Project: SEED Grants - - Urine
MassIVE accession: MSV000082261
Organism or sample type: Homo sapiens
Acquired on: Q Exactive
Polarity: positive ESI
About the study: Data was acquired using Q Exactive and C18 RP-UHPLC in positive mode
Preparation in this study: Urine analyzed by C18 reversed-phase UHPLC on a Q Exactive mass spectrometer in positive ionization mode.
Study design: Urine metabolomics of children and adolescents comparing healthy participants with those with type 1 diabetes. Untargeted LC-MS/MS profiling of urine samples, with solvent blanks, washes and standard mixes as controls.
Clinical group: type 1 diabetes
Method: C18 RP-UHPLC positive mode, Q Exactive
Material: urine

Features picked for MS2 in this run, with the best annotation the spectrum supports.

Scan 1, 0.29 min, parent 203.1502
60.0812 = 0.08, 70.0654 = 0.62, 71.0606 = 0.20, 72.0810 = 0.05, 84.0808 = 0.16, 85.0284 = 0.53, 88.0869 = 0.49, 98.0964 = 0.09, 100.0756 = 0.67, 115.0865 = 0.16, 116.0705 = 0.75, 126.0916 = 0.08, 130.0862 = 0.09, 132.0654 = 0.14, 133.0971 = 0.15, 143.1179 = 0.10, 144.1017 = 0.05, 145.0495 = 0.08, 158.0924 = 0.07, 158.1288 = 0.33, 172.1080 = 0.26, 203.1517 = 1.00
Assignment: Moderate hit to N,N-dimethylarginine, CN(C)C(=N)NCCCC(N)C(=O)O; C8H18N4O2 as [M+H]+. The formula is firmer than the structure. Could also be Symmetric dimethylarginine (CN=C(NC)NCCCC(N)C(=O)O). Class: Organic acids and derivatives > Carboxylic acids and derivatives.
Assigned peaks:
- 70.0654 C4H8N+
- 71.0606 C3H7N2+
- 72.0810 C4H10N+
- 88.0869 C3H10N3+
- 115.0865 C5H11N2O+
- 116.0705 C5H10NO2+
- 133.0971 C5H13N2O2+
- 158.1288 C7H16N3O+
- 172.1080 C7H14N3O2+
- 203.1517 C8H19N4O2+ (precursor)

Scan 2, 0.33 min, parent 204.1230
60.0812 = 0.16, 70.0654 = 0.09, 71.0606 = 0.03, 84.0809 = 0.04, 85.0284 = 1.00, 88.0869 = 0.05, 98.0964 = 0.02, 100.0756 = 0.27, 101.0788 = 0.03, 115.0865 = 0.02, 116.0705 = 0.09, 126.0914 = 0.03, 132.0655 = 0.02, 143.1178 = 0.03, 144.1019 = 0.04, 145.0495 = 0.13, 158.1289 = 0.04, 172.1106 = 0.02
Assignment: The ion is C9H18NO4+.
Assigned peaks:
- 60.0812 C3H10N+
- 70.0654 C4H8N+
- 85.0284 C4H5O2+
- 100.0756 C5H10NO+
- 116.0705 C5H10NO2+
- 144.1019 C7H14NO2+
- 145.0495 C6H9O4+

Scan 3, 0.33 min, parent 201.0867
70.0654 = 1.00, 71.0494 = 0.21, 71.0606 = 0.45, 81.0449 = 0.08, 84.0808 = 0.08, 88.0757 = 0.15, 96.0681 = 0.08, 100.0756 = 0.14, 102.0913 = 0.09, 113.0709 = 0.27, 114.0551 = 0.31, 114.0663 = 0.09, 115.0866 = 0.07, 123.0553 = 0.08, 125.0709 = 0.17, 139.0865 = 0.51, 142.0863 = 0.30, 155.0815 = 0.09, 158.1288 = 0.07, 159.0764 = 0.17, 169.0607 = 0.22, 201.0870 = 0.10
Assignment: The ion is C8H13N2O4+.
Assigned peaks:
- 70.0654 C4H8N+
- 71.0494 C4H7O+
- 71.0606 C3H7N2+
- 81.0449 C4H5N2+
- 84.0808 C5H10N+
- 88.0757 C4H10NO+
- 100.0756 C5H10NO+
- 102.0913 C5H12NO+
- 113.0709 C5H9N2O+
- 114.0551 C5H8NO2+
- 115.0866 C5H11N2O+
- 123.0553 C6H7N2O+
- 125.0709 C6H9N2O+
- 139.0865 C7H11N2O+
- 142.0863 C7H12NO2+
- 155.0815 C7H11N2O2+
- 159.0764 C6H11N2O3+
- 169.0607 C7H9N2O3+
- 201.0870 C8H13N2O4+ (precursor)

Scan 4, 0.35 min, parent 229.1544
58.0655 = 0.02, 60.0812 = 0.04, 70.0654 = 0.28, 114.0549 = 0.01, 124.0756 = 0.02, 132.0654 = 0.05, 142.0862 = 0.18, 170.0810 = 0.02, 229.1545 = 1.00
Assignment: The ion is C11H21N2O3+. Class: Carboxylic acids and derivatives.
Assigned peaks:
- 58.0655 C3H8N+
- 60.0812 C3H10N+
- 70.0654 C4H8N+
- 114.0549 C5H8NO2+
- 124.0756 C7H10NO+
- 132.0654 C5H10NO3+
- 142.0862 C7H12NO2+
- 170.0810 C8H12NO3+
- 229.1545 C11H21N2O3+ (precursor)
Chance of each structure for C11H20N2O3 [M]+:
- Tmap, CC(C(=O)N1CCCC1C(=O)[O-])[N+](C)(C)C (0.30)
- something else (0.70)

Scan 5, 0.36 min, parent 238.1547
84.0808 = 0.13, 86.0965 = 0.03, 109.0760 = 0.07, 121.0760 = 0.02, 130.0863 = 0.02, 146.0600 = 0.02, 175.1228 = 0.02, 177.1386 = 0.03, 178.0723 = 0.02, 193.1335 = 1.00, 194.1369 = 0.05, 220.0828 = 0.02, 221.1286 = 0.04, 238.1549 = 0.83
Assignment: Likely formula C12H19N3O2 ([M+H]+, ion C12H20N3O2+). Class: Carboxylic acids and derivatives.
Assigned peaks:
- 84.0808 C5H10N+
- 109.0760 C6H9N2+
- 193.1335 C11H17N2O+
- 221.1286 C12H17N2O2+
- 238.1549 C12H20N3O2+ (precursor)

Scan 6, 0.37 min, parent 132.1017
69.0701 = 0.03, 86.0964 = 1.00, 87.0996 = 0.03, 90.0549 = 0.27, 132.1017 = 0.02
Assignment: Likely formula C6H13NO2 ([M+H]+, ion C6H14NO2+). Class: Carboxylic acids and derivatives.
Assigned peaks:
- 86.0964 C5H12N+
- 90.0549 C3H8NO2+
- 132.1017 C6H14NO2+ (precursor)
Chance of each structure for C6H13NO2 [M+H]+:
- Leucine, CC(C)CC(N)C(=O)O (0.41)
- Isoleucine, CCC(C)C(N)C(=O)O (0.06)
- something else (0.53)

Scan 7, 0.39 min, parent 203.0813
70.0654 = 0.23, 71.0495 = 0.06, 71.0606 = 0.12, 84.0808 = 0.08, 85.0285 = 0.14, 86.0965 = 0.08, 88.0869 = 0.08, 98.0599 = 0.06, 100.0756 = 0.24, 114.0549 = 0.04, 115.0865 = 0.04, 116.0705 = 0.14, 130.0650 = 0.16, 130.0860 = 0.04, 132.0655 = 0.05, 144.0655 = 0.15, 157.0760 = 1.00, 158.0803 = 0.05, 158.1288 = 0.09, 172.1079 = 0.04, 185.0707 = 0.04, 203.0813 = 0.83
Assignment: The ion is C11H11N2O2+.
Assigned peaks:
- 71.0495 C4H7O+
- 71.0606 C3H7N2+
- 85.0285 C4H5O2+
- 98.0599 C5H8NO+
- 114.0549 C5H8NO2+
- 130.0650 C9H8N+
- 157.0760 C10H9N2+
- 185.0707 C11H9N2O+
- 203.0813 C11H11N2O2+ (precursor)

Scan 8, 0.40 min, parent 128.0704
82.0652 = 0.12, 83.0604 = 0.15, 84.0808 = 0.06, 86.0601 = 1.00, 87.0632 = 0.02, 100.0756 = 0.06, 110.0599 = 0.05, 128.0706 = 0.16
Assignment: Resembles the [M+H-H2O]+ spectrum of 5-aminolevulinic acid (NCC(=O)CCC(=O)O, m/z 114.0550); the precursor differs by +CH2. Ion formula C6H10NO2+. The scaffold is a hypothesis.
Assigned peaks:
- 82.0652 C5H8N+
- 86.0601 C4H8NO+
- 100.0756 C5H10NO+
- 110.0599 C6H8NO+
- 128.0706 C6H10NO2+ (precursor)

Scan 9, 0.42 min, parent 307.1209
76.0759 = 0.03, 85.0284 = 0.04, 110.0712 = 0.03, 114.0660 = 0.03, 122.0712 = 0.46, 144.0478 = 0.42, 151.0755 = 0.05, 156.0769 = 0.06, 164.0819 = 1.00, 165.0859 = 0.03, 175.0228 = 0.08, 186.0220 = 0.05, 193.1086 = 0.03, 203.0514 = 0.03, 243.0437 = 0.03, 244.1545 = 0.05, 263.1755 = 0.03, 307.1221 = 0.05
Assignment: Likely formula C14H19N4O2S ([M]+, ion C14H19N4O2S+). Class: Diazines.
Assigned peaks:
- 85.0284 C4H5O2+
- 122.0712 C6H8N3+
- 144.0478 C6H10NOS+
- 151.0755 C9H11O2+
- 156.0769 C6H10N3O2+
- 164.0819 C8H10N3O+
- 307.1221 C14H19N4O2S+ (precursor)
Chance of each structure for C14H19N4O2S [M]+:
- CC(=O)Nc1nc(C)ncc1C[n+]1csc(CCO)c1C (in silico) (0.20)
- CC(=O)OCCc1sc[n+](Cc2cnc(C)nc2N)c1C (0.09)
- CC(=O)Nc1ccc(C[n+]2csc(CCO)c2C)c(N)n1 (0.03)
- something else (0.68)

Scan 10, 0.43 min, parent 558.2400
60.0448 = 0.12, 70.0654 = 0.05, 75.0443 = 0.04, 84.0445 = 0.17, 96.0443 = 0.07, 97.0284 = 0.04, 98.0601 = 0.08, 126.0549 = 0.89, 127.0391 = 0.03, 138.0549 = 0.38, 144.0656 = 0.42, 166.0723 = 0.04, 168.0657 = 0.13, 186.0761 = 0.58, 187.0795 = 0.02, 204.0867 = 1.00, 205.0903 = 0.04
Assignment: The ion is C22H40NO15+. Class: Organooxygen compounds.
Assigned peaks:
- 60.0448 C2H6NO+
- 70.0654 C4H8N+
- 84.0445 C4H6NO+
- 96.0443 C5H6NO+
- 98.0601 C5H8NO+
- 126.0549 C6H8NO2+
- 138.0549 C7H8NO2+
- 144.0656 C6H10NO3+
- 168.0657 C8H10NO3+
- 186.0761 C8H12NO4+
- 204.0867 C8H14NO5+

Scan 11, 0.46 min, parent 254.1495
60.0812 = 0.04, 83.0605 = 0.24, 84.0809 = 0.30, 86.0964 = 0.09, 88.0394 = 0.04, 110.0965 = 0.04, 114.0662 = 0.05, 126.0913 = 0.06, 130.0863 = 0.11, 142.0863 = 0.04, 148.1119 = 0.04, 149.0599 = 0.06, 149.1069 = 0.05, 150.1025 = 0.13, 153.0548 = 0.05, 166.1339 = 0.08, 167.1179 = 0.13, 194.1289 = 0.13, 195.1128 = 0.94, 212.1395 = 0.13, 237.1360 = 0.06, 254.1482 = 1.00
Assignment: Tentative composition C12H20N3O3+. This ion alone may not settle the call.
Assigned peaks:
- 60.0812 C3H10N+
- 83.0605 C4H7N2+
- 84.0809 C5H10N+
- 86.0964 C5H12N+
- 88.0394 C3H6NO2+
- 110.0965 C7H12N+
- 114.0662 C4H8N3O+
- 126.0913 C7H12NO+
- 130.0863 C6H12NO2+
- 142.0863 C7H12NO2+
- 148.1119 C10H14N+
- 149.0599 C9H9O2+
- 149.1069 C9H13N2+
- 150.1025 C8H12N3+
- 153.0548 C8H9O3+
- 166.1339 C9H16N3+
- 167.1179 C9H15N2O+
- 194.1289 C10H16N3O+
- 195.1128 C10H15N2O2+
- 212.1395 C10H18N3O2+
- 254.1482 C12H20N3O3+ (precursor)

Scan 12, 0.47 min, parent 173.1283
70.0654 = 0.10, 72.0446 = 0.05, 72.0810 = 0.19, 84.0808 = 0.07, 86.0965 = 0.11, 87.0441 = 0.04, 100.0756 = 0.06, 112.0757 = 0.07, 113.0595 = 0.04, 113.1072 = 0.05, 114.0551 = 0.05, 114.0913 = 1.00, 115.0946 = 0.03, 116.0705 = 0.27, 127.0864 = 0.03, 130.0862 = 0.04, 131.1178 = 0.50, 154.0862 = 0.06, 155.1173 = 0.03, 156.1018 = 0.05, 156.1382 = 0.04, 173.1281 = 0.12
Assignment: Likely formula C8H16N2O2 ([M+H]+, ion C8H17N2O2+). Class: Carboxylic acids and derivatives.
Assigned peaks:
- 70.0654 C4H8N+
- 72.0446 C3H6NO+
- 72.0810 C4H10N+
- 84.0808 C5H10N+
- 86.0965 C5H12N+
- 87.0441 C4H7O2+
- 100.0756 C5H10NO+
- 112.0757 C6H10NO+
- 113.0595 C6H9O2+
- 113.1072 C6H13N2+
- 114.0551 C5H8NO2+
- 114.0913 C6H12NO+
- 116.0705 C5H10NO2+
- 130.0862 C6H12NO2+
- 131.1178 C6H15N2O+
- 156.1018 C8H14NO2+
- 173.1281 C8H17N2O2+ (precursor)

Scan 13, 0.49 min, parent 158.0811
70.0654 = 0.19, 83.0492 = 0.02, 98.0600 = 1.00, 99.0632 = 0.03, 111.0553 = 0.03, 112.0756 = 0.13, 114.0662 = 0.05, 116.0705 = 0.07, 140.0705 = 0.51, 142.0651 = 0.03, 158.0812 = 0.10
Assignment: The ion is C7H12NO3+.
Assigned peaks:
- 70.0654 C4H8N+
- 98.0600 C5H8NO+
- 112.0756 C6H10NO+
- 116.0705 C5H10NO2+
- 140.0705 C7H10NO2+
- 158.0812 C7H12NO3+ (precursor)

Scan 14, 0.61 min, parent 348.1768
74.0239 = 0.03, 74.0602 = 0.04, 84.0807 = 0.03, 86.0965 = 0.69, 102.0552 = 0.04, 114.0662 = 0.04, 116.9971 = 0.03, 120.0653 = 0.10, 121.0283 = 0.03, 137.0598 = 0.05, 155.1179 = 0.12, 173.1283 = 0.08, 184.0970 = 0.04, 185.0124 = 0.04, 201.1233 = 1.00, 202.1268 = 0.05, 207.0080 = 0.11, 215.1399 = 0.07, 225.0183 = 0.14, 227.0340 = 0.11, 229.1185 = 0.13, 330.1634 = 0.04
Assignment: Likely formula C14H25N3O7 ([M+H]+, ion C14H26N3O7+).
Assigned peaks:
- 74.0602 C3H8NO+
- 86.0965 C5H12N+
- 114.0662 C4H8N3O+
- 120.0653 C4H10NO3+
- 137.0598 C8H9O2+
- 155.1179 C8H15N2O+
- 173.1283 C8H17N2O2+
- 184.0970 C9H14NO3+
- 201.1233 C9H17N2O3+
- 215.1399 C10H19N2O3+
- 229.1185 C10H17N2O4+

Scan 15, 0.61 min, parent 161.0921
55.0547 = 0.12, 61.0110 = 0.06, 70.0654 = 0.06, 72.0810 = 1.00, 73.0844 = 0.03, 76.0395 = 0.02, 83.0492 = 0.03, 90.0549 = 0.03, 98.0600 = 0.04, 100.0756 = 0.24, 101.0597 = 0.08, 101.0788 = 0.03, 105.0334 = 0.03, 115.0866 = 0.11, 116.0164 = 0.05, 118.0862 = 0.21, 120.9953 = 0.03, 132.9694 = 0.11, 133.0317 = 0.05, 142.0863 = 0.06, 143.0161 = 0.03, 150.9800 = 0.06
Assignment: Likely formula C6H12N2O3 ([M+H]+, ion C6H13N2O3+).
Assigned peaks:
- 55.0547 C4H7+
- 70.0654 C4H8N+
- 72.0810 C4H10N+
- 100.0756 C5H10NO+
- 101.0597 C5H9O2+
- 115.0866 C5H11N2O+
- 118.0862 C5H12NO2+
Chance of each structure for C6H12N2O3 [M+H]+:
- N-carbamoyl-valine, CC(C)C(NC(N)=O)C(=O)O (0.35)
- something else (0.65)

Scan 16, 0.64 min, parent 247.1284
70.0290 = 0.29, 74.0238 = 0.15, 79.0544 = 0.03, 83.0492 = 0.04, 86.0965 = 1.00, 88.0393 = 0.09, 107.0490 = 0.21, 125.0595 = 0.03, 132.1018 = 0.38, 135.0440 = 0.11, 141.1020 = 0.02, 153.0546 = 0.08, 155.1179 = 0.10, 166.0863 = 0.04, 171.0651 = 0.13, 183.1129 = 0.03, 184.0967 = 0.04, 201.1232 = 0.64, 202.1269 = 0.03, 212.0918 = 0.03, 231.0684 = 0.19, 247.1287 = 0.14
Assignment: Likely formula C10H18N2O5 ([M+H]+, ion C10H19N2O5+).
Assigned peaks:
- 70.0290 C3H4NO+
- 74.0238 C2H4NO2+
- 83.0492 C5H7O+
- 86.0965 C5H12N+
- 88.0393 C3H6NO2+
- 107.0490 C7H7O+
- 132.1018 C6H14NO2+
- 135.0440 C8H7O2+
- 153.0546 C8H9O3+
- 155.1179 C8H15N2O+
- 166.0863 C9H12NO2+
- 171.0651 C8H11O4+
- 201.1232 C9H17N2O3+
- 247.1287 C10H19N2O5+ (precursor)
Chance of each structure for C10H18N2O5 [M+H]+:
- beta-Aspartylleucine, CC(C)CC(NC(=O)CC(N)C(=O)O)C(=O)O (0.43)
- Asp-Ile, CCC(C)C(NC(=O)C(N)CC(=O)O)C(=O)O (0.03)
- something else (0.54)

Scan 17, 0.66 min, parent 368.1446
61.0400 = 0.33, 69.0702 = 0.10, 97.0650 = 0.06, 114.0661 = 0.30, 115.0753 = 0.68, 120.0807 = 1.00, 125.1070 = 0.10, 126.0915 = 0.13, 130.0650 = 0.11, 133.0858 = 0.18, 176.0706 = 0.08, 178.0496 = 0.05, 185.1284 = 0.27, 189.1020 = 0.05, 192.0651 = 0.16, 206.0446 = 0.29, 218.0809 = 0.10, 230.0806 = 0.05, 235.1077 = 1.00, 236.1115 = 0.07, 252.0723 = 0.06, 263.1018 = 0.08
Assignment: Likely formula C16H21N3O7 ([M+H]+, ion C16H22N3O7+).
Assigned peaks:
- 69.0702 C5H9+
- 97.0650 C6H9O+
- 114.0661 C4H8N3O+
- 115.0753 C6H11O2+
- 120.0807 C8H10N+
- 125.1070 C7H13N2+
- 126.0915 C7H12NO+
- 130.0650 C9H8N+
- 133.0858 C6H13O3+
- 176.0706 C10H10NO2+
- 178.0496 C9H8NO3+
- 185.1284 C9H17N2O2+
- 189.1020 C11H13N2O+
- 192.0651 C10H10NO3+
- 206.0446 C10H8NO4+
- 218.0809 C12H12NO3+
- 230.0806 C13H12NO3+
- 235.1077 C12H15N2O3+
- 263.1018 C13H15N2O4+
Chance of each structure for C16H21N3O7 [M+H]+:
- Asp-Phe-Ser, NC(CC(=O)O)C(=O)NC(Cc1ccccc1)C(=O)NC(CO)C(=O)O (0.49)
- Phe-Asp-Ser, NC(Cc1ccccc1)C(=O)NC(CC(=O)O)C(=O)NC(CO)C(=O)O (0.04)
- something else (0.47)

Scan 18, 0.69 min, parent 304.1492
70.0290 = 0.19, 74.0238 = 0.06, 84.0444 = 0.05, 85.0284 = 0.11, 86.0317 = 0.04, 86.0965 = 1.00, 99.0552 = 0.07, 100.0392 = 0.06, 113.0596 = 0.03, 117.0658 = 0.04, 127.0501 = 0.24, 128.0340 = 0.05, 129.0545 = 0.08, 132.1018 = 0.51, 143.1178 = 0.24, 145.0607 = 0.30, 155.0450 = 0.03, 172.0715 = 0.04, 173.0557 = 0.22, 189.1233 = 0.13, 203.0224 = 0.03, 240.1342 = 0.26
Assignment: Likely formula C12H21N3O6 ([M+H]+, ion C12H22N3O6+). Class: Polypeptides.
Assigned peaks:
- 70.0290 C3H4NO+
- 74.0238 C2H4NO2+
- 84.0444 C4H6NO+
- 85.0284 C4H5O2+
- 86.0965 C5H12N+
- 99.0552 C4H7N2O+
- 100.0392 C4H6NO2+
- 127.0501 C5H7N2O2+
- 128.0340 C5H6NO3+
- 132.1018 C6H14NO2+
- 143.1178 C7H15N2O+
- 145.0607 C5H9N2O3+
- 172.0715 C6H10N3O3+
- 173.0557 C6H9N2O4+
- 189.1233 C8H17N2O3+
- 240.1342 C11H18N3O3+
Chance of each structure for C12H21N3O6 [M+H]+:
- Asp-Gly-Leu, CC(C)CC(NC(=O)CNC(=O)C(N)CC(=O)O)C(=O)O (0.16)
- Asp-Gly-Ile, CCC(C)C(NC(=O)CNC(=O)C(N)CC(=O)O)C(=O)O (0.09)
- something else (0.75)

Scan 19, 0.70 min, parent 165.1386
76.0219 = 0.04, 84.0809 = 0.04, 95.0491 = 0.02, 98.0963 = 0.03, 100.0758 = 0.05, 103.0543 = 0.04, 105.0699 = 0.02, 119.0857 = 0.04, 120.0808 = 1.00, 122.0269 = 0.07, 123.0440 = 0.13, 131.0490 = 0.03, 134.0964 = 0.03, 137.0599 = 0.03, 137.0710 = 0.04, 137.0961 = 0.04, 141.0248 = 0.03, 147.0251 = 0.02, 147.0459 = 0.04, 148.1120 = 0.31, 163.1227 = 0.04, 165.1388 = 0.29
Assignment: The ion is C10H17N2+.
Assigned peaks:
- 84.0809 C5H10N+
- 120.0808 C8H10N+
- 148.1120 C10H14N+
- 165.1388 C10H17N2+ (precursor)

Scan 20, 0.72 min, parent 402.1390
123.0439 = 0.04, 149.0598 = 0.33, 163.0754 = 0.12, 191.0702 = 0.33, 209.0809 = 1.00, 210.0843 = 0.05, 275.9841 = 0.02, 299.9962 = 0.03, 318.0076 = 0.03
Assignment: Likely formula C17H20O10 ([M+NH4]+, ion C17H24NO10+).
Assigned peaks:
- 149.0598 C9H9O2+
- 163.0754 C10H11O2+
- 191.0702 C11H11O3+
- 209.0809 C11H13O4+
Chance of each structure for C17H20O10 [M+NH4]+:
- O=C1CCC(Cc2ccc(O)c(OC3OC(C(=O)O)C(O)C(O)C3O)c2)O1 (0.18)
- O=C1CCC(Cc2ccc(OC3OC(C(=O)O)C(O)C(O)C3O)c(O)c2)O1 (0.10)
- something else (0.72)

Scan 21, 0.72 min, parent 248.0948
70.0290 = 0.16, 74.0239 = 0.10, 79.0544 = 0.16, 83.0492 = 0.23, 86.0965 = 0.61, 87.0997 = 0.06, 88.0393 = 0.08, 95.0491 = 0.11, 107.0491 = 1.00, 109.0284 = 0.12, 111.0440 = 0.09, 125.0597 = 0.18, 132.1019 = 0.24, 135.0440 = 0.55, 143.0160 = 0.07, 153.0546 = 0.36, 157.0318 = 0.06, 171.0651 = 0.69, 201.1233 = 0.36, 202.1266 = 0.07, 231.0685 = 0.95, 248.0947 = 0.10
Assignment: The ion is C10H18NO4S+.
Assigned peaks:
- 79.0544 C6H7+
- 83.0492 C5H7O+
- 95.0491 C6H7O+
- 107.0491 C7H7O+
- 109.0284 C6H5O2+
- 111.0440 C6H7O2+
- 125.0597 C7H9O2+
- 135.0440 C8H7O2+
- 143.0160 C6H7O2S+
- 153.0546 C8H9O3+
- 157.0318 C7H9O2S+
- 171.0651 C8H11O4+
- 231.0685 C10H15O4S+
- 248.0947 C10H18NO4S+ (precursor)

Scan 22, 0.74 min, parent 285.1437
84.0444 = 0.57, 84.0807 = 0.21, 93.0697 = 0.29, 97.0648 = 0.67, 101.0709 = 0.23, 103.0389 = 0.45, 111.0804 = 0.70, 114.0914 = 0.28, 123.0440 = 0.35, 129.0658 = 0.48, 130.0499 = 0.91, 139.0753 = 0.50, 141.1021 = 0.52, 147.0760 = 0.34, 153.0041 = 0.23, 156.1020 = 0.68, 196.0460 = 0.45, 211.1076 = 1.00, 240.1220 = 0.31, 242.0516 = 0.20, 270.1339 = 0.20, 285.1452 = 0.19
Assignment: Tentative composition C13H21N2O5+.
Assigned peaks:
- 84.0444 C4H6NO+
- 84.0807 C5H10N+
- 93.0697 C7H9+
- 97.0648 C6H9O+
- 101.0709 C4H9N2O+
- 103.0389 C4H7O3+
- 111.0804 C7H11O+
- 114.0914 C6H12NO+
- 123.0440 C7H7O2+
- 129.0658 C5H9N2O2+
- 130.0499 C5H8NO3+
- 139.0753 C8H11O2+
- 141.1021 C7H13N2O+
- 147.0760 C5H11N2O3+
- 156.1020 C8H14NO2+
- 211.1076 C10H15N2O3+
- 240.1220 C12H18NO4+
- 285.1452 C13H21N2O5+ (precursor)

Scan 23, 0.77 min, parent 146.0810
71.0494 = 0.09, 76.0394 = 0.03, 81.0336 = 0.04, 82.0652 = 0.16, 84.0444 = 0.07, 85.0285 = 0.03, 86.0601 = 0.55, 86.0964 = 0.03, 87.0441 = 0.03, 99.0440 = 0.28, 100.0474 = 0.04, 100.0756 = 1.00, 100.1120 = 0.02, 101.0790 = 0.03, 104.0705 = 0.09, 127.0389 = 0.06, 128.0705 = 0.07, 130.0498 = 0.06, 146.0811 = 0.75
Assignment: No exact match. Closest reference: 3-hydroxybutyroyl 5-aminovaleric acid, CC(O)CC(=O)NCCCCC(=O)O ([M+H]+ 204.1230), shifted by -58.0419 (-C3H6O). Ion C6H12NO3+, neutral C6H11NO3. The formula is firmer than the structure.
Assigned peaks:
- 82.0652 C5H8N+
- 86.0601 C4H8NO+
- 87.0441 C4H7O2+
- 100.0756 C5H10NO+
- 104.0705 C4H10NO2+
- 128.0705 C6H10NO2+
- 130.0498 C5H8NO3+
- 146.0811 C6H12NO3+ (precursor)

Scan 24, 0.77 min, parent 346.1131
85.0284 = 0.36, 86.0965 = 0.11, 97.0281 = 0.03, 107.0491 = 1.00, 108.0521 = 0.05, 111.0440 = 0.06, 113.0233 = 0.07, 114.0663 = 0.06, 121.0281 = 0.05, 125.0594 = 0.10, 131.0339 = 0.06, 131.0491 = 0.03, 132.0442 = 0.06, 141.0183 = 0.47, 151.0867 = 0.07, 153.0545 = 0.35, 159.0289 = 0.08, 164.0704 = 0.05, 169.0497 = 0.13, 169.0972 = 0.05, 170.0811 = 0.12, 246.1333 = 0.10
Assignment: Likely formula C14H16O9 ([M+NH4]+, ion C14H20NO9+). Class: Organooxygen compounds.
Assigned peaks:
- 85.0284 C4H5O2+
- 107.0491 C7H7O+
- 111.0440 C6H7O2+
- 113.0233 C5H5O3+
- 121.0281 C7H5O2+
- 125.0594 C7H9O2+
- 131.0339 C5H7O4+
- 141.0183 C6H5O4+
- 153.0545 C8H9O3+
- 159.0289 C6H7O5+
- 164.0704 C9H10NO2+
- 169.0497 C8H9O4+
- 170.0811 C8H12NO3+
- 246.1333 C11H20NO5+
Chance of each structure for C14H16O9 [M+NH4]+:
- O=C(O)Cc1ccc(OC2OC(C(=O)O)C(O)C(O)C2O)cc1 (0.18)
- O=C(Cc1cccc(O)c1)OC1OC(C(=O)O)C(O)C(O)C1O (0.08)
- something else (0.74)

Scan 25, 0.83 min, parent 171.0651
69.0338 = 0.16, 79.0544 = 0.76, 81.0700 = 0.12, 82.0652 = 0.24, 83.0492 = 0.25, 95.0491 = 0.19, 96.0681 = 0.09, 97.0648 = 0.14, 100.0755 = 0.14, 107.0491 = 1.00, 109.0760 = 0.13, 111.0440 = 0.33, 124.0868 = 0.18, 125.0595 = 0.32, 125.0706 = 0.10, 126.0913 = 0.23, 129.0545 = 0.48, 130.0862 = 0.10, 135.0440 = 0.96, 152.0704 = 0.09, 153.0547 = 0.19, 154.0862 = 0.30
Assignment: The ion is C8H11O4+.
Assigned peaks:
- 69.0338 C4H5O+
- 79.0544 C6H7+
- 81.0700 C6H9+
- 83.0492 C5H7O+
- 95.0491 C6H7O+
- 97.0648 C6H9O+
- 107.0491 C7H7O+
- 111.0440 C6H7O2+
- 125.0595 C7H9O2+
- 129.0545 C6H9O3+
- 135.0440 C8H7O2+
- 153.0547 C8H9O3+
